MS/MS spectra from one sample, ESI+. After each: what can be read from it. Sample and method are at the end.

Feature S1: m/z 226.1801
69.0701 17 C5H9+
81.0699 29 C6H9+
83.0856 33 C6H11+
95.0854 26 C7H11+
97.1010 20 C7H13+
107.0855 24 C8H11+
121.1009 23 C9H13+
163.1480 43 C12H19+ (CH5NO2 lost)
180.1746 89 C12H22N+ (CH2O2 lost)
226.1802 100 C13H24NO2+ (precursor)
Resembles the [M+H-H2O]+ spectrum of FA 13:1;O2 (m/z 227.1642); the precursor differs by +HN -O. Ion formula C13H24NO2+. Probably O replaced by NH (such as acid to amide); the site is not known. Treat the relationship as a lead only. RT = 5.4 min

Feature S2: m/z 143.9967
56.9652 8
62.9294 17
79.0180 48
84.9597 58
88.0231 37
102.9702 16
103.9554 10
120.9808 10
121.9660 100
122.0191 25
No annotation. RT = 6.2 min

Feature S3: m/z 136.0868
94.0653 5 C6H8N+ (CH2N2 lost)
95.0603 11 C5H7N2+ (C2H3N lost)
109.0760 29 C6H9N2+ (HCN lost)
114.0024 4
120.0442 18
136.0866 100 C7H10N3+ (precursor)
Composition C7H10N3+; not identified further. RT = 6.6 min

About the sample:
Source: Homo sapiens
Instrument: Q Exactive
Study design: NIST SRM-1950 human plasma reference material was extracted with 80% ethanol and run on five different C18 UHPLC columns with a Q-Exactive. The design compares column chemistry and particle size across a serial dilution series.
Method: Kinetex 2.6 um C18
Dose: dilution factor 25
Extract: 80% ethanol
Material: serum (NIST SRM 1950)
Project: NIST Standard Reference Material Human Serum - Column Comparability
